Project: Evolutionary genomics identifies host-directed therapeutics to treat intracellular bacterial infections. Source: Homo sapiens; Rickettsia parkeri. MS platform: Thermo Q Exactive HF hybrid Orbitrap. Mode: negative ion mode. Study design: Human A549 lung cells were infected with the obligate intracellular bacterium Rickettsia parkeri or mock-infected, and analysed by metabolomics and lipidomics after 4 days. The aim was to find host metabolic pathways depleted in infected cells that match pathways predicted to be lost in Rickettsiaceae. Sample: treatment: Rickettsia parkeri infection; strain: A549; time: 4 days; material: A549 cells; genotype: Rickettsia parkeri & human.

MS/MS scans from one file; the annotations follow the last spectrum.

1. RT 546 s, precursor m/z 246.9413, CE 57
158.925 3; 148.964 100 (C3H2O5P- (loss of H3PO4)); 102.056 4; 78.959 66 (O3P-)
2. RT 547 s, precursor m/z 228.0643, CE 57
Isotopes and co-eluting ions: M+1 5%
168.043 48 (C4H11NO4P- (loss of C2H4O2)); 156.012 3; 122.985 4; 96.970 7 (H2O4P-); 78.959 100 (O3P-)
3. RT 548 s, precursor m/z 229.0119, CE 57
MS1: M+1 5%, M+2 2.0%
229.012 9 (C5H10O8P- precursor); 211.001 12 (C5H8O7P- (loss of H2O)); 169.047 3; 138.980 7 (C2H4O5P- (loss of C3H6O3)); 114.056 3; 96.970 24 (H2O4P-); 78.959 100 (O3P-)
4. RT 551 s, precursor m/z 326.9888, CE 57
229.012 48 (C5H10O8P- (loss of H3PO4)); 228.986 3; 211.001 10; 138.980 7 (C2H4O5P-); 96.970 16 (H2O4P-); 78.959 100 (O3P-)
5. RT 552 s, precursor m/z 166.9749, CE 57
78.959 100 (O3P- (loss of C3H4O3))
6. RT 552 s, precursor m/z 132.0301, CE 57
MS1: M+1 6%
132.030 26 (C4H6NO4- precursor); 115.004 26 (C4H3O4- (loss of NH3)); 114.020 5 (C4H4NO3- (loss of H2O)); 88.040 100 (C3H6NO2- (loss of CO2)); 72.009 4; 71.014 19 (C3H3O2- (loss of CH3NO2))
7. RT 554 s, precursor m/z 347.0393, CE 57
347.040 35 (C10H12N4O8P- precursor); 342.813 6; 328.832 7; 310.822 12; 248.867 7; 230.855 12; 211.001 4 (C5H8O7P-); 155.087 2; 150.980 3 (C3H4O5P-); 148.868 2; 135.031 10 (C5H3N4O-); 104.919 3; 96.969 18 (H2O4P-); 92.026 10 (C4H2N3-); 78.959 100 (O3P-)
8. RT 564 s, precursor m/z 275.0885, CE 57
275.089 42 (C10H15N2O7- precursor); 257.077 17 (C10H13N2O6- (loss of H2O)); 239.069 8; 217.962 11; 195.077 5 (C9H11N2O3- (loss of CH4O4)); 167.964 5; 146.046 90 (C5H8NO4-); 128.035 100 (C5H6NO3-); 127.051 5 (C5H7N2O2-); 102.056 42 (C4H8NO2-); 84.046 7 (C4H6NO-); 79.039 4 (C2H7O3-); 50.937 4
9. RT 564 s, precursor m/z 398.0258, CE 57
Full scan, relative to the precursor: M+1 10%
300.049 52 (C8H15NO9P- (loss of H3PO4)); 165.856 3; 96.970 8 (H2O4P-); 78.959 100 (O3P-)
10. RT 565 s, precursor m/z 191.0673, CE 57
191.067 13 (C6H11N2O5- precursor); 173.009 7; 161.057 14 (C5H9N2O4- (loss of CH2O)); 146.938 8; 131.046 23 (C4H7N2O3- (loss of C2H4O2)); 129.019 9 (C5H5O4- (loss of CH6N2O)); 117.067 2; 111.009 100 (C5H3O3- (loss of CH8N2O2)); 104.035 4 (C3H6NO3- (loss of C3H5NO2)); 102.949 22; 97.041 4; 87.925 6; 87.056 3; 87.009 39 (C3H3O3-); 85.029 25 (C4H5O2-); 74.025 8 (C2H4NO2-); 73.030 2; 57.035 4 (C3H5O-)
11. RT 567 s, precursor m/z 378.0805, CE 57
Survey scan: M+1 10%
294.195 3; 280.104 39 (C10H18NO8- (loss of H3PO4)); 194.946 11; 176.935 6; 170.995 3; 136.021 3; 96.970 100 (H2O4P-); 89.025 4 (C3H5O3-); 78.959 88 (O3P-); 59.014 5 (C2H3O2-)
12. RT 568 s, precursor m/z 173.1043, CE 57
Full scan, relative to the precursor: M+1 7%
173.104 10 (C6H13N4O2- precursor); 156.078 3; 131.083 100 (C5H11N2O2- (loss of CH2N2))

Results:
1 (246.9413): Ion C3H5O9P2-, likely [M-H]- of C3H6O9P2; structure open.
Candidates for C3H6O9P2 [M-H]-, with the chance of each: 22% 2-[hydroxy(phosphonooxy)phosphoryl]oxyprop-2-enoic acid, C=C(OP(=O)(O)OP(=O)(O)O)C(=O)O; 4% cDPG, O=C(O)C1COP(=O)(O)OP(=O)(O)O1; 74% none of these
2 (228.0643): The ion is C6H15NO6P-. (p = 1.00)
3 (229.0119): The ion is C5H10O8P-.
4 (326.9888): Ion C5H13O12P2-, likely [M-H]- of C5H14O12P2; structure open. (p = 0.95).
Candidates for C5H14O12P2 [M-H]-, with the chance of each: 6% O=P(O)(O)OCC(O)C(O)C(O)(O)COP(=O)(O)O; 5% O=P(O)(O)OCC(O)C(O)C(O)C(O)OP(=O)(O)O (in silico); 89% none of these
5 (166.9749): The ion is C3H4O6P-. Possibly formed in the source.
6 (132.0301): C4H7NO4, seen as [M-H]-; assigned to Aspartic acid, NC(CC(=O)O)C(=O)O. Likely class: Carboxylic acids and derivatives. (p = 0.97).
Candidates for C4H7NO4 [M-H]-, with the chance of each: 97% Aspartic acid, NC(CC(=O)O)C(=O)O; 3% none of these
7 (347.0393): [M-H]- of C10H13N4O8P. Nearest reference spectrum Inosine-5'-monophosphate, O=c1[nH]cnc2c1ncn2C1OC(COP(=O)(O)O)C(O)C1O; the fit is partial, so an isomer is as likely. (Nucleosides, nucleotides, and analogues > Purine nucleotides)
8 (275.0885): The ion is C10H15N2O7-. Likely class: Carboxylic acids and derivatives. (p = 1.00)
9 (398.0258): Ion C8H18NO13P2-, likely [M-H]- of C8H19NO13P2; structure open.
10 (191.0673): The ion is C6H11N2O5-. Likely class: Carboxylic acids and derivatives. (p = 0.99)
11 (378.0805): Precursor ion composition C10H21NO12P-; no structure assigned.
12 (173.1043): C6H14N4O2, seen as [M-H]-; assigned to Arginine, NC(N)=NCCCC(N)C(=O)O. Likely class: Carboxylic acids and derivatives.
Candidates for C6H14N4O2 [M-H]-, with the chance of each: 92% Arginine, NC(N)=NCCCC(N)C(=O)O; 8% none of these
